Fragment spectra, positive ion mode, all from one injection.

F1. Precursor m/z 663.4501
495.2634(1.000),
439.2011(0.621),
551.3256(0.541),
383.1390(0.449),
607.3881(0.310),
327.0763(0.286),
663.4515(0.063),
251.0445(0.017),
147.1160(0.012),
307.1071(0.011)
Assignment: Tris(2,4-di-tert-butylphenyl)phosphate, C42H63O4P, [M+H]+, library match (level 2). SMILES CC(C)(C)c1ccc(OP(=O)(Oc2ccc(C(C)(C)C)cc2C(C)(C)C)Oc2ccc(C(C)(C)C)cc2C(C)(C)C)c(C(C)(C)C)c1. It comes off at 10.8 min.
Assigned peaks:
  383.1390 = C22H24O4P+
  439.2011 = C26H32O4P+
  495.2634 = C30H40O4P+ loss of C12H24
  551.3256 = C34H48O4P+ loss of C8H16
  607.3881 = C38H56O4P+ loss of C4H8
  663.4515 = C42H64O4P+ (precursor)

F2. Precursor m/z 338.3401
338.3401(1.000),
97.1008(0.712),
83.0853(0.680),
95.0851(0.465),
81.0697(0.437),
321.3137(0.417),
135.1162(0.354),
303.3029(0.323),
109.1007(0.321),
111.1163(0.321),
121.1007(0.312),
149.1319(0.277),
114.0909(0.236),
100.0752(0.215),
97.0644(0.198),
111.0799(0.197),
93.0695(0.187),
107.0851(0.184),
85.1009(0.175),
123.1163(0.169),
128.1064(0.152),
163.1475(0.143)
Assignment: Composition C22H44NO+; not identified further. Class: Fatty Acyls. Possibly formed in the source. (p = 1.00). It comes off at 12.4 min.
Assigned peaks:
  81.0697 = C6H9+
  83.0853 = C6H11+
  85.1009 = C6H13+
  93.0695 = C7H9+
  95.0851 = C7H11+
  97.0644 = C6H9O+
  97.1008 = C7H13+
  100.0752 = C5H10NO+
  107.0851 = C8H11+
  109.1007 = C8H13+
  111.0799 = C7H11O+
  111.1163 = C8H15+
  114.0909 = C6H12NO+
  121.1007 = C9H13+
  123.1163 = C9H15+
  128.1064 = C7H14NO+
  135.1162 = C10H15+
  149.1319 = C11H17+ loss of C11H27NO
  163.1475 = C12H19+ loss of C10H25NO
  303.3029 = C22H39+ loss of H2O + NH3
  321.3137 = C22H41O+ loss of NH3
  338.3401 = C22H44NO+ (precursor)

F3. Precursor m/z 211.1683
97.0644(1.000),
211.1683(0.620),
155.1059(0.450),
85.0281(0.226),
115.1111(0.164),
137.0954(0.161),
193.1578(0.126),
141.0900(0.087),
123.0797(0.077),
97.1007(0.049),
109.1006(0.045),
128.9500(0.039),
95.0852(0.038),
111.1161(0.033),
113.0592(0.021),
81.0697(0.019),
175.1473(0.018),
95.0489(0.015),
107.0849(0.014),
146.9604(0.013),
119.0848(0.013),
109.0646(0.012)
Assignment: Composition C13H23O2+; not identified further. (p = 1.00). It comes off at 9.9 min.
Assigned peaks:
  85.0281 = C4H5O2+ loss of C9H18
  97.0644 = C6H9O+ loss of C7H14O
  97.1007 = C7H13+ loss of C6H10O2
  109.1006 = C8H13+ loss of C5H10O2
  115.1111 = C7H15O+ loss of C6H8O
  123.0797 = C8H11O+ loss of C5H12O
  137.0954 = C9H13O+ loss of C4H10O
  141.0900 = C8H13O2+ loss of C5H10
  155.1059 = C9H15O2+ loss of C4H8
  193.1578 = C13H21O+ loss of H2O
  211.1683 = C13H23O2+ (precursor)

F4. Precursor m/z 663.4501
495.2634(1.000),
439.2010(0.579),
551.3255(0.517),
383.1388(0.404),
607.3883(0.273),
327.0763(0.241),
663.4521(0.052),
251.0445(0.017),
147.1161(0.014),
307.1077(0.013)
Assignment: Tris(2,4-di-tert-butylphenyl)phosphate, C42H63O4P, [M+H]+, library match (level 2). SMILES CC(C)(C)c1ccc(OP(=O)(Oc2ccc(C(C)(C)C)cc2C(C)(C)C)Oc2ccc(C(C)(C)C)cc2C(C)(C)C)c(C(C)(C)C)c1. Belongs to Organic phosphoric acids and derivatives. It comes off at 10.7 min.
Assigned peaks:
  383.1388 = C22H24O4P+
  439.2010 = C26H32O4P+
  495.2634 = C30H40O4P+ loss of C12H24
  551.3255 = C34H48O4P+ loss of C8H16
  607.3883 = C38H56O4P+ loss of C4H8
  663.4521 = C42H64O4P+ (precursor)

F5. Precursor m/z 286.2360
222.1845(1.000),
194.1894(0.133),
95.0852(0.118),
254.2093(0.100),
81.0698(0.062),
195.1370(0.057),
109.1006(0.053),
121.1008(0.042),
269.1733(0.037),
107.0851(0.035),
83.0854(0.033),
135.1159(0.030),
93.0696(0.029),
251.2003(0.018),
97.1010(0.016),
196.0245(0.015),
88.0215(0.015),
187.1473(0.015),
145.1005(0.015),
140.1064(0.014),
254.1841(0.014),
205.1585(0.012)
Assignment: C16H32NO3+; most likely C16H31NO3 as [M+H]+. No structure assigned. (p = 0.86). It comes off at 9.8 min.
Assigned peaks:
  81.0698 = C6H9+
  95.0852 = C7H11+ loss of C9H21NO3
  109.1006 = C8H13+ loss of C8H19NO3
  121.1008 = C9H13+ loss of C7H19NO3
  194.1894 = C13H24N+ loss of C3H8O3
  222.1845 = C14H24NO+ loss of C2H8O2
  254.2093 = C15H28NO2+ loss of CH4O

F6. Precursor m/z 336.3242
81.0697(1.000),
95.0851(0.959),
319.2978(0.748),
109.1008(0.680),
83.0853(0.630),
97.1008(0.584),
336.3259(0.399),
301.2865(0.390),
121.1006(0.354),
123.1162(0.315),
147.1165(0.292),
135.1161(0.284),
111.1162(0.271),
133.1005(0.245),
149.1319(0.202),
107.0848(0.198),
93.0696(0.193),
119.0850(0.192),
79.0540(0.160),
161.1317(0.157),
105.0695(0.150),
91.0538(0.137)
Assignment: Composition C22H42NO+; not identified further. (p = 0.99). It comes off at 11.3 min.
Assigned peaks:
  79.0540 = C6H7+
  81.0697 = C6H9+
  83.0853 = C6H11+
  91.0538 = C7H7+
  93.0696 = C7H9+
  95.0851 = C7H11+
  97.1008 = C7H13+
  105.0695 = C8H9+
  107.0848 = C8H11+
  109.1008 = C8H13+
  111.1162 = C8H15+
  119.0850 = C9H11+
  121.1006 = C9H13+
  123.1162 = C9H15+
  133.1005 = C10H13+
  135.1161 = C10H15+
  147.1165 = C11H15+ loss of C11H27NO
  149.1319 = C11H17+ loss of C11H25NO
  161.1317 = C12H17+ loss of C10H25NO
  301.2865 = C22H37+ loss of H2O + NH3
  319.2978 = C22H39O+ loss of NH3
  336.3259 = C22H42NO+ (precursor)

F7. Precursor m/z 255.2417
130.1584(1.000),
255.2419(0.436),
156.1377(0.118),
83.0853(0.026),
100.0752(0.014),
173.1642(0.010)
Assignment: C15H31N2O+; most likely C15H30N2O as [M+H]+. No structure assigned. (p = 0.99). It comes off at 10.3 min.
Assigned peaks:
  130.1584 = C8H20N+ loss of C7H11NO
  156.1377 = C9H18NO+ loss of C6H13N
  255.2419 = C15H31N2O+ (precursor)
Structure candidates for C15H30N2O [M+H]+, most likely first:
  0.25 1,1-dibutyl-3-cyclohexylurea, CCCCN(CCCC)C(=O)NC1CCCCC1
  0.17 3-cyclohexyl-1,1-bis(2-methylpropyl)urea, CC(C)CN(CC(C)C)C(=O)NC1CCCCC1
  0.58 not listed

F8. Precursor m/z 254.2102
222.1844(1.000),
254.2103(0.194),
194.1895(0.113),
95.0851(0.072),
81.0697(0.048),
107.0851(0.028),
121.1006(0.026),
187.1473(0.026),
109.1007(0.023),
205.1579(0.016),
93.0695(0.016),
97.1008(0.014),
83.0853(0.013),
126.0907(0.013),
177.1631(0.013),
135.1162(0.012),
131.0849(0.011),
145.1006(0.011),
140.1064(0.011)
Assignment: Composition C15H28NO2+; not identified further. (p = 0.99). It comes off at 9.7 min.
Assigned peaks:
  81.0697 = C6H9+ loss of C9H19NO2
  95.0851 = C7H11+ loss of C8H17NO2
  194.1895 = C13H24N+ loss of C2H4O2
  222.1844 = C14H24NO+ loss of CH4O
  254.2103 = C15H28NO2+ (precursor)

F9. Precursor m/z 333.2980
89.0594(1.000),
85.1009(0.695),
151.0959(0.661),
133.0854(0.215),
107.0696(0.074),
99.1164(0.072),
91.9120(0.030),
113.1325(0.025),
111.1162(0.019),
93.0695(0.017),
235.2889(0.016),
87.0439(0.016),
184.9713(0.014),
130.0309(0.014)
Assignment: Composition C19H41O4+; not identified further. Class: Organooxygen compounds. (p = 1.00). It comes off at 10.9 min.
Assigned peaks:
  85.1009 = C6H13+
  99.1164 = C7H15+
  107.0696 = C4H11O3+
  151.0959 = C6H15O4+ loss of C13H26

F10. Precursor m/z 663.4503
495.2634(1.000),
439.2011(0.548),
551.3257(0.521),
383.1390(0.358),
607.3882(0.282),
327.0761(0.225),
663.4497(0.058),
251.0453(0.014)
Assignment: Neutral formula C42H63O4P ([M+H]+); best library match Tris(2,4-di-tert-butylphenyl)phosphate, SMILES CC(C)(C)c1ccc(OP(=O)(Oc2ccc(C(C)(C)C)cc2C(C)(C)C)Oc2ccc(C(C)(C)C)cc2C(C)(C)C)c(C(C)(C)C)c1. Class: Organic acids and derivatives / Organic phosphoric acids and derivatives. It comes off at 10.6 min.
Assigned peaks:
  383.1390 = C22H24O4P+
  439.2011 = C26H32O4P+
  495.2634 = C30H40O4P+ loss of C12H24
  551.3257 = C34H48O4P+ loss of C8H16
  607.3882 = C38H56O4P+ loss of C4H8
  663.4497 = C42H64O4P+ (precursor)

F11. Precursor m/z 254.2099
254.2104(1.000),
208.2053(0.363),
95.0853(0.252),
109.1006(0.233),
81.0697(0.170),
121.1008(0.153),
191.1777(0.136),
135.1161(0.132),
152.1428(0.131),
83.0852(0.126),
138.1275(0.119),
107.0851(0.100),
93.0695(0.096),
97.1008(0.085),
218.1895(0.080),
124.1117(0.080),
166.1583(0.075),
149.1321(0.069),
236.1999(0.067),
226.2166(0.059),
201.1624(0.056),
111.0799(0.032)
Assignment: Composition C15H28NO2+; not identified further. (p = 0.99). It comes off at 10.0 min.
Assigned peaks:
  81.0697 = C6H9+ loss of C9H19NO2
  83.0852 = C6H11+ loss of C9H17NO2
  93.0695 = C7H9+ loss of C8H19NO2
  95.0853 = C7H11+ loss of C8H17NO2
  97.1008 = C7H13+ loss of C8H15NO2
  107.0851 = C8H11+ loss of C7H17NO2
  109.1006 = C8H13+ loss of C7H15NO2
  111.0799 = C7H11O+ loss of C8H17NO
  121.1008 = C9H13+ loss of C6H15NO2
  124.1117 = C8H14N+ loss of C7H14O2
  135.1161 = C10H15+ loss of C5H13NO2
  138.1275 = C9H16N+ loss of C6H12O2
  149.1321 = C11H17+ loss of C4H11NO2
  152.1428 = C10H18N+ loss of C5H10O2
  166.1583 = C11H20N+ loss of C4H8O2
  191.1777 = C14H23+ loss of CH5NO2
  201.1624 = C15H21+ loss of 2 H2O + NH3
  208.2053 = C14H26N+ loss of CH2O2
  218.1895 = C15H24N+ loss of 2 H2O
  236.1999 = C15H26NO+ loss of H2O
  254.2104 = C15H28NO2+ (precursor)

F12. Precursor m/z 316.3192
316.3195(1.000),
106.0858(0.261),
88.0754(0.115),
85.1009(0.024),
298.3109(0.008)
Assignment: Composition C19H42NO2+; not identified further. (p = 1.00). It comes off at 9.9 min.
Assigned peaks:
  85.1009 = C6H13+
  316.3195 = C19H42NO2+ (precursor)

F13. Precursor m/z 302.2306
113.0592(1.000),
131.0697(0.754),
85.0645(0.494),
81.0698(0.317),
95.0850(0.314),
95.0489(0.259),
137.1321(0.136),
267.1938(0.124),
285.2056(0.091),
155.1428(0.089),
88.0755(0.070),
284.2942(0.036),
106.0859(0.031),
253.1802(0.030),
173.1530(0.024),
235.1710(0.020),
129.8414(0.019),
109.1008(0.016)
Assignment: Composition C16H32NO4+; not identified further. (p = 1.00). It comes off at 9.9 min.
Assigned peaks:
  81.0698 = C6H9+
  85.0645 = C5H9O+
  95.0489 = C6H7O+
  95.0850 = C7H11+
  113.0592 = C6H9O2+ loss of C10H23NO2
  131.0697 = C6H11O3+ loss of C10H21NO
  137.1321 = C10H17+ loss of C6H15NO4
  155.1428 = C10H19O+ loss of C6H13NO3
  267.1938 = C16H27O3+ loss of H2O + NH3
  285.2056 = C16H29O4+ loss of NH3

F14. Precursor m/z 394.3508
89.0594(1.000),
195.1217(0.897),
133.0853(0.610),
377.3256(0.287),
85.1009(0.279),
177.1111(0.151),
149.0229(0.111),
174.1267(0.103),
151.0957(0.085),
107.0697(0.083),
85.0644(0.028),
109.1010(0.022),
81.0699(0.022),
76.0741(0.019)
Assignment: C21H48NO5+; most likely C21H44O5 as [M+NH4]+. No structure assigned. (p = 0.95). It comes off at 11.0 min.
Assigned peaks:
  85.1009 = C6H13+
  107.0697 = C4H11O3+
  151.0957 = C6H15O4+
  195.1217 = C8H19O5+ loss of C13H29N
  377.3256 = C21H45O5+ loss of NH3
Structure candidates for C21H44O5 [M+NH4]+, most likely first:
  0.13 2-[2-[2-(2-tridecoxyethoxy)ethoxy]ethoxy]ethanol, CCCCCCCCCCCCCOCCOCCOCCOCCO
  0.06 2-[2-[2-(2-tridecan-7-yloxyethoxy)ethoxy]ethoxy]ethanol, CCCCCCC(CCCCCC)OCCOCCOCCOCCO
  0.04 CCCCCCCCCCCC(C)OCCOCCOCCOCCO (in silico)
  0.77 not listed

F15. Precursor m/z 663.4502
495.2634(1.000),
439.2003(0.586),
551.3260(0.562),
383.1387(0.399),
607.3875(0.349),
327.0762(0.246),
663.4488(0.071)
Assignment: Neutral formula C42H63O4P ([M+H]+); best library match Tris(2,4-di-tert-butylphenyl)phosphate, SMILES CC(C)(C)c1ccc(OP(=O)(Oc2ccc(C(C)(C)C)cc2C(C)(C)C)Oc2ccc(C(C)(C)C)cc2C(C)(C)C)c(C(C)(C)C)c1. Belongs to Organic acids and derivatives / Organic phosphoric acids and derivatives. It comes off at 11.1 min.
Assigned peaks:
  383.1387 = C22H24O4P+
  439.2003 = C26H32O4P+
  495.2634 = C30H40O4P+ loss of C12H24
  551.3260 = C34H48O4P+ loss of C8H16
  607.3875 = C38H56O4P+ loss of C4H8
  663.4488 = C42H64O4P+ (precursor)

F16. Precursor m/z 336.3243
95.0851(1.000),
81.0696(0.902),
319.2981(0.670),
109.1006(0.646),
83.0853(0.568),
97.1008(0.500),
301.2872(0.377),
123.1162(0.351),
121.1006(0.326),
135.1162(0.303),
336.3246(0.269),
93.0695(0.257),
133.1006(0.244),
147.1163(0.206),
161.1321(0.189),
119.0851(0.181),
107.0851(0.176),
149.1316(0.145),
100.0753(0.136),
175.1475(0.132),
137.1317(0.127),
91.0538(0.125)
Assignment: Composition C22H42NO+; not identified further. (p = 0.99). It comes off at 11.8 min.
Assigned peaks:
  81.0696 = C6H9+
  83.0853 = C6H11+
  91.0538 = C7H7+
  93.0695 = C7H9+
  95.0851 = C7H11+
  97.1008 = C7H13+
  100.0753 = C5H10NO+
  107.0851 = C8H11+
  109.1006 = C8H13+
  119.0851 = C9H11+
  121.1006 = C9H13+
  123.1162 = C9H15+
  133.1006 = C10H13+
  135.1162 = C10H15+
  137.1317 = C10H17+ loss of C12H25NO
  147.1163 = C11H15+ loss of C11H27NO
  149.1316 = C11H17+ loss of C11H25NO
  161.1321 = C12H17+ loss of C10H25NO
  175.1475 = C13H19+ loss of C9H23NO
  301.2872 = C22H37+ loss of H2O + NH3
  319.2981 = C22H39O+ loss of NH3
  336.3246 = C22H42NO+ (precursor)

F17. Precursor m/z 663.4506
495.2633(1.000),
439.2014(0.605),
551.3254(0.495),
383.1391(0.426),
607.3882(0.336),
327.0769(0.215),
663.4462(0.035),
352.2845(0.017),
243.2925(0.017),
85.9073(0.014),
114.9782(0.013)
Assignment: Level 2: Tris(2,4-di-tert-butylphenyl)phosphate | C42H63O4P | [M+H]+ | CC(C)(C)c1ccc(OP(=O)(Oc2ccc(C(C)(C)C)cc2C(C)(C)C)Oc2ccc(C(C)(C)C)cc2C(C)(C)C)c(C(C)(C)C)c1. Compound class: Organic acids and derivatives / Organic phosphoric acids and derivatives. It comes off at 10.4 min.
Assigned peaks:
  383.1391 = C22H24O4P+
  439.2014 = C26H32O4P+
  495.2633 = C30H40O4P+ loss of C12H24
  551.3254 = C34H48O4P+ loss of C8H16
  607.3882 = C38H56O4P+ loss of C4H8
  663.4462 = C42H64O4P+ (precursor)

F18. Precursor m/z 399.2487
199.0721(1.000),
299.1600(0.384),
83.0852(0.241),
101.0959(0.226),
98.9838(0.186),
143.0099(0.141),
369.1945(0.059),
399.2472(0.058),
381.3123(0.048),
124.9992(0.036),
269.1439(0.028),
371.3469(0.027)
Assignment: [M+H]+ of Tri(butoxyethyl)phosphate (C18H39O7P); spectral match. CCCCOCCOP(=O)(OCCOCCCC)OCCOCCCC. (Organic phosphoric acids and derivatives). It comes off at 10.5 min.
Assigned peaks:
  83.0852 = C6H11+
  98.9838 = H4O4P+
  101.0959 = C6H13O+ from *CCOCCCC
  124.9992 = C2H6O4P+
  143.0099 = C2H8O5P+
  199.0721 = C6H16O5P+
  299.1600 = C12H28O6P+ from *OP(=O)(OCCOCCCC)OCCOCCCC
  399.2472 = C18H40O7P+ (precursor)

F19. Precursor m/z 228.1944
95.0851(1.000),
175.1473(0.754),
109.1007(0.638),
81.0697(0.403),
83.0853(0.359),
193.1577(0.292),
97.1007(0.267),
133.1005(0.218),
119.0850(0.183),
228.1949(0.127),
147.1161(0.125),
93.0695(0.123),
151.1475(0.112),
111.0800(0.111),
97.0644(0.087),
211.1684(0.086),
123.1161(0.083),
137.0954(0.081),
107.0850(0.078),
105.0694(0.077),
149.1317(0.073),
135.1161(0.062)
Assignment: Composition C13H26NO2+; not identified further. Class: Fatty Acyls. (p = 1.00). It comes off at 9.9 min.
Assigned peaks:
  81.0697 = C6H9+ loss of C7H17NO2
  83.0853 = C6H11+ loss of C7H15NO2
  93.0695 = C7H9+ loss of C6H17NO2
  95.0851 = C7H11+ loss of C6H15NO2
  97.0644 = C6H9O+ loss of C7H17NO
  97.1007 = C7H13+ loss of C6H13NO2
  105.0694 = C8H9+ loss of C5H17NO2
  107.0850 = C8H11+ loss of C5H15NO2
  109.1007 = C8H13+ loss of C5H13NO2
  111.0800 = C7H11O+ loss of C6H15NO
  119.0850 = C9H11+ loss of C4H15NO2
  123.1161 = C9H15+ loss of C4H11NO2
  133.1005 = C10H13+ loss of C3H13NO2
  135.1161 = C10H15+ loss of C3H11NO2
  147.1161 = C11H15+ loss of C2H11NO2
  149.1317 = C11H17+ loss of C2H9NO2
  151.1475 = C11H19+ loss of C2H7NO2
  175.1473 = C13H19+ loss of 2 H2O + NH3
  193.1577 = C13H21O+ loss of H2O + NH3
  211.1684 = C13H23O2+ loss of NH3
  228.1949 = C13H26NO2+ (precursor)

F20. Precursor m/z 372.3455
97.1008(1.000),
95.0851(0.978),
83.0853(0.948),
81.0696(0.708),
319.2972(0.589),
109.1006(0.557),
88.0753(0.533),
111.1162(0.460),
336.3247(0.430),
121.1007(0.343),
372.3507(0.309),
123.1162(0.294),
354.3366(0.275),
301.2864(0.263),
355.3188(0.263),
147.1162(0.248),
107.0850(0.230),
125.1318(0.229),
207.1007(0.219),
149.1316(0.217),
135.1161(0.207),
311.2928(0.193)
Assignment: Composition C22H46NO3+; not identified further. (p = 1.00). It comes off at 10.4 min.
Assigned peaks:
  81.0696 = C6H9+
  83.0853 = C6H11+
  88.0753 = C4H10NO+
  95.0851 = C7H11+
  97.1008 = C7H13+
  107.0850 = C8H11+
  109.1006 = C8H13+
  111.1162 = C8H15+
  121.1007 = C9H13+
  123.1162 = C9H15+
  125.1318 = C9H17+
  135.1161 = C10H15+
  147.1162 = C11H15+
  149.1316 = C11H17+
  301.2864 = C22H37+ loss of H9NO3
  311.2928 = C20H39O2+ loss of C2H7NO
  319.2972 = C22H39O+ loss of 2 H2O + NH3
  336.3247 = C22H42NO+ loss of 2 H2O
  355.3188 = C22H43O3+ loss of NH3

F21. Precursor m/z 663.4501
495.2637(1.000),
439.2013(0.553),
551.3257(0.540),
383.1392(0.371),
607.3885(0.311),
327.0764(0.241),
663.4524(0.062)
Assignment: [M+H]+ of Tris(2,4-di-tert-butylphenyl)phosphate (C42H63O4P); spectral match. c1cc(C(C)(C)C)cc(C(C)(C)C)c1OP(=O)(Oc1ccc(C(C)(C)C)cc1C(C)(C)C)Oc1ccc(C(C)(C)C)cc1C(C)(C)C. It comes off at 11.0 min.
Assigned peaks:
  383.1392 = C22H24O4P+
  439.2013 = C26H32O4P+
  495.2637 = C30H40O4P+ loss of C12H24
  551.3257 = C34H48O4P+ loss of C8H16
  607.3885 = C38H56O4P+ loss of C4H8
  663.4524 = C42H64O4P+ (precursor)

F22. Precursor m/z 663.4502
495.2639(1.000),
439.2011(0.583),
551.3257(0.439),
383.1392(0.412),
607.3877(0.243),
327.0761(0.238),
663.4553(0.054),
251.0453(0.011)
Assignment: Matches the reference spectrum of Tris(2,4-di-tert-butylphenyl)phosphate. Formula C42H63O4P, ion [M+H]+, structure CC(C)(C)c1ccc(OP(=O)(Oc2ccc(C(C)(C)C)cc2C(C)(C)C)Oc2ccc(C(C)(C)C)cc2C(C)(C)C)c(C(C)(C)C)c1. Belongs to Organic phosphoric acids and derivatives. It comes off at 10.5 min.
Assigned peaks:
  383.1392 = C22H24O4P+
  439.2011 = C26H32O4P+
  495.2639 = C30H40O4P+ loss of C12H24
  551.3257 = C34H48O4P+ loss of C8H16
  607.3877 = C38H56O4P+ loss of C4H8
  663.4553 = C42H64O4P+ (precursor)

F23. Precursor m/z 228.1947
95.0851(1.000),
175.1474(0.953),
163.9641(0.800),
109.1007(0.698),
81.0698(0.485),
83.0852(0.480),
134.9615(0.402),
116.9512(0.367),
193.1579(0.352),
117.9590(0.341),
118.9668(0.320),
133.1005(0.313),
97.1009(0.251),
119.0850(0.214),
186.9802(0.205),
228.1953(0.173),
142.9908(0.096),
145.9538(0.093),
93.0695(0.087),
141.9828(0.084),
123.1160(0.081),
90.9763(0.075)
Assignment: Composition C13H26NO2+; not identified further. (p = 0.99). It comes off at 10.5 min.
Assigned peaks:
  81.0698 = C6H9+ loss of C7H17NO2
  83.0852 = C6H11+ loss of C7H15NO2
  93.0695 = C7H9+ loss of C6H17NO2
  95.0851 = C7H11+ loss of C6H15NO2
  97.1009 = C7H13+ loss of C6H13NO2
  109.1007 = C8H13+ loss of C5H13NO2
  119.0850 = C9H11+ loss of C4H15NO2
  123.1160 = C9H15+ loss of C4H11NO2
  133.1005 = C10H13+ loss of C3H13NO2
  175.1474 = C13H19+ loss of 2 H2O + NH3
  193.1579 = C13H21O+ loss of H2O + NH3
  228.1953 = C13H26NO2+ (precursor)

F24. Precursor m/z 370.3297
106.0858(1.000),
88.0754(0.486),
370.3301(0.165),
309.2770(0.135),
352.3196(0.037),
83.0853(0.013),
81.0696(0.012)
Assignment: [M+H]+ of FA 18:1 amide of diethanolamine, C22H43NO3. (p = 0.92). It comes off at 11.0 min.
Assigned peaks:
  88.0754 = C4H10NO+
  106.0858 = C4H12NO2+
  309.2770 = C20H37O2+ loss of C2H7NO
  370.3301 = C22H44NO3+ (precursor)

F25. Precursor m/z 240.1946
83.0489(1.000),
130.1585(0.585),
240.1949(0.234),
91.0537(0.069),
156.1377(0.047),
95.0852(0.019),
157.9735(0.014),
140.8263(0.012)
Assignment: Composition C14H26NO2+; not identified further. (p = 0.99). It comes off at 10.1 min.
Assigned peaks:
  83.0489 = C5H7O+ loss of C9H19NO
  91.0537 = C7H7+ loss of C7H19NO2
  130.1585 = C8H20N+ loss of C6H6O2
  156.1377 = C9H18NO+ loss of C5H8O
  240.1949 = C14H26NO2+ (precursor)
Structure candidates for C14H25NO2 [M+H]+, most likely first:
  0.43 [5-[(octylamino)methyl]furan-2-yl]methanol, CCCCCCCCNCc1ccc(CO)o1
  0.10 [5-[(dibutylamino)methyl]furan-2-yl]methanol, CCCCN(CCCC)Cc1ccc(CO)o1
  0.47 not listed

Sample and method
Source given for the study: environmental samples
Acquired on: Q Exactive
Extract: solid phase extraction (PPL), methanol
Method: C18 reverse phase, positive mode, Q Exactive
Material: soil dissolved organic matter
Setting: Amazon rain-forest soil
Study: Soil DOM
Repository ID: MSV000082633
